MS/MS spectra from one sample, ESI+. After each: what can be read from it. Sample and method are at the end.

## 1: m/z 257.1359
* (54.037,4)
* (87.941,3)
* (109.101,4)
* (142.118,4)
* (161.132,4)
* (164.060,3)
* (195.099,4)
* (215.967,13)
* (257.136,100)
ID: Not annotated. RT = 24.6 min

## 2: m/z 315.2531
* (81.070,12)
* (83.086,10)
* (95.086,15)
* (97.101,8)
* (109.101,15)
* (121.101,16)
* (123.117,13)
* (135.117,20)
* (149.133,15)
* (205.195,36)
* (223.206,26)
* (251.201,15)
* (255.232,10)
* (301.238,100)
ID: C18H35O4+; most likely C18H34O4 as [M+H]+. No structure assigned. RT = 25.0 min.
Assigned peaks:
- 301.238 C17H33O4+
- 255.232 C16H31O2+
- 251.201 C16H27O2+
- 223.206 C15H27O+
- 205.195 C15H25+
- 149.133 C11H17+
- 135.117 C10H15+
- 123.117 C9H15+
- 121.101 C9H13+
- 109.101 C8H13+
- 97.101 C7H13+
- 95.086 C7H11+
- 83.086 C6H11+
- 81.070 C6H9+

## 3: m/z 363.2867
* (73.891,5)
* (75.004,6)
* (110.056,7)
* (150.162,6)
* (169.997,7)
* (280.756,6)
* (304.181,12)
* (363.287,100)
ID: Unknown. RT = 24.3 min

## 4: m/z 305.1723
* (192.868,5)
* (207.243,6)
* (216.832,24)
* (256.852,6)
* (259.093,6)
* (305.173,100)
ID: Unknown. RT = 24.3 min

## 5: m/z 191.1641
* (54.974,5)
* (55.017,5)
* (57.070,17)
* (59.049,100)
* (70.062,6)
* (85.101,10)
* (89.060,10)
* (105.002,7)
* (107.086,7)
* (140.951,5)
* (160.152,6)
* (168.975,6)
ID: C10H23O3+; most likely C10H22O3 as [M+H]+. No structure assigned. Likely class: Organooxygen compounds. RT = 25.3 min.
Assigned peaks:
- 107.086 C8H11+
- 89.060 C4H9O2+
- 85.101 C6H13+
- 59.049 C3H7O+
- 57.070 C4H9+

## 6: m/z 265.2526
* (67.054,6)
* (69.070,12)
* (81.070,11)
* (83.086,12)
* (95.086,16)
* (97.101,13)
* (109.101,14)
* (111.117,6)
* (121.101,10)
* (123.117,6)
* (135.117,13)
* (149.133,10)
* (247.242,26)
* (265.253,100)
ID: Ion formula C18H33O+; adduct and structure open. RT = 24.5 min.
Assigned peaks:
- 265.253 C18H33O+ precursor
- 247.242 C18H31+
- 149.133 C11H17+
- 135.117 C10H15+
- 123.117 C9H15+
- 121.101 C9H13+
- 111.117 C8H15+
- 109.101 C8H13+
- 97.101 C7H13+
- 95.086 C7H11+
- 83.086 C6H11+
- 81.070 C6H9+
- 69.070 C5H9+
- 67.054 C5H7+

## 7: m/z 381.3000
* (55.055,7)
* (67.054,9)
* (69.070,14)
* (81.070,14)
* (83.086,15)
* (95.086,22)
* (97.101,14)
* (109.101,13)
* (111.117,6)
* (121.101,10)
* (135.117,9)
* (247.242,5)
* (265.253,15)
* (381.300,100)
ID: Ion formula C23H41O4+; adduct and structure open. Likely class: Glycerolipids. RT = 24.8 min.
Assigned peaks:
- 381.300 C23H41O4+ precursor
- 265.253 C18H33O+
- 247.242 C18H31+
- 135.117 C10H15+
- 121.101 C9H13+
- 111.117 C8H15+
- 109.101 C8H13+
- 97.101 C7H13+
- 95.086 C7H11+
- 83.086 C6H11+
- 81.070 C6H9+
- 69.070 C5H9+
- 67.054 C5H7+
- 55.055 C4H7+

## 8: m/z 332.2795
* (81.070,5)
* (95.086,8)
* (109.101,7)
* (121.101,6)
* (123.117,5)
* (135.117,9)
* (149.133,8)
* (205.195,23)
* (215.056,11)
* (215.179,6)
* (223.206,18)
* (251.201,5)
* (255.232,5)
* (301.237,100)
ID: Ion formula C18H38NO4+; adduct and structure open. Likely class: Fatty Acyls. RT = 25.0 min.
Assigned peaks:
- 301.237 C17H33O4+
- 255.232 C16H31O2+
- 251.201 C16H27O2+
- 223.206 C15H27O+
- 215.179 C16H23+
- 205.195 C15H25+
- 149.133 C11H17+
- 135.117 C10H15+
- 123.117 C9H15+
- 121.101 C9H13+
- 109.101 C8H13+
- 95.086 C7H11+
- 81.070 C6H9+

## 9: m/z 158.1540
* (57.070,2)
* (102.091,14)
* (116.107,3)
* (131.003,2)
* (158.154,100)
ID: C9H20NO+; most likely C9H19NO as [M+H]+. No structure assigned. RT = 25.3 min.
Assigned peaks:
- 158.154 C9H20NO+ precursor
- 116.107 C6H14NO+
- 102.091 C5H12NO+
- 57.070 C4H9+
Possible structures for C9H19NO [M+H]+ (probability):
- 27% N,N-dibutylformamide, CCCCN(C=O)CCCC
- 4% N-butyl-N-(2-methylpropyl)formamide, CCCCN(C=O)CC(C)C
- 69% other

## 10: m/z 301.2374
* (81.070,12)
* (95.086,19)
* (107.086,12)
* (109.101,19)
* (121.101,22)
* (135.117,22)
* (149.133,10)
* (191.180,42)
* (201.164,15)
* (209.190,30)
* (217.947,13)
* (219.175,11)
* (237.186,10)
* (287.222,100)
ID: C17H33O4+; most likely C17H32O4 as [M+H]+. No structure assigned. Likely class: Fatty Acyls. RT = 24.4 min.
Assigned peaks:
- 287.222 C16H31O4+
- 237.186 C15H25O2+
- 219.175 C15H23O+
- 209.190 C14H25O+
- 201.164 C15H21+
- 191.180 C14H23+
- 149.133 C11H17+
- 135.117 C10H15+
- 121.101 C9H13+
- 109.101 C8H13+
- 107.086 C8H11+
- 95.086 C7H11+
- 81.070 C6H9+
Possible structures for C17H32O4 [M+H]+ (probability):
- 15% Dimethyl Pentadecanedioate, COC(=O)CCCCCCCCCCCCCC(=O)OC
- 85% other

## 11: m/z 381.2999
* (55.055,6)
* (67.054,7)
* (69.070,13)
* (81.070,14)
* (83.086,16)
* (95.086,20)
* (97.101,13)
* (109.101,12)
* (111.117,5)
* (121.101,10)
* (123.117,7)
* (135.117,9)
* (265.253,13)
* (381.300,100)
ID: Ion formula C23H41O4+; adduct and structure open. RT = 25.2 min.
Assigned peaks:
- 381.300 C23H41O4+ precursor
- 265.253 C18H33O+
- 135.117 C10H15+
- 123.117 C9H15+
- 121.101 C9H13+
- 111.117 C8H15+
- 109.101 C8H13+
- 97.101 C7H13+
- 95.086 C7H11+
- 83.086 C6H11+
- 81.070 C6H9+
- 69.070 C5H9+
- 67.054 C5H7+
- 55.055 C4H7+

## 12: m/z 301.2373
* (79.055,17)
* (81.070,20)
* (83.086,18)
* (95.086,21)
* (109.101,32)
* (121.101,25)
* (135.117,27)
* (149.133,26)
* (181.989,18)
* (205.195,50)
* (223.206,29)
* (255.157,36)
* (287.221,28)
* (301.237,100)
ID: C17H33O4+; most likely C17H32O4 as [M+H]+. No structure assigned. RT = 25.2 min.
Assigned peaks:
- 301.237 C17H33O4+ precursor
- 287.221 C16H31O4+
- 223.206 C15H27O+
- 205.195 C15H25+
- 149.133 C11H17+
- 135.117 C10H15+
- 121.101 C9H13+
- 109.101 C8H13+
- 95.086 C7H11+
- 83.086 C6H11+
- 81.070 C6H9+
- 79.055 C6H7+

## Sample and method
Source given for the study: environmental samples
This injection: extract: PPL solid-phase extraction; material: marine dissolved organic matter, PPL extract; method: laboratory 24
Dataset: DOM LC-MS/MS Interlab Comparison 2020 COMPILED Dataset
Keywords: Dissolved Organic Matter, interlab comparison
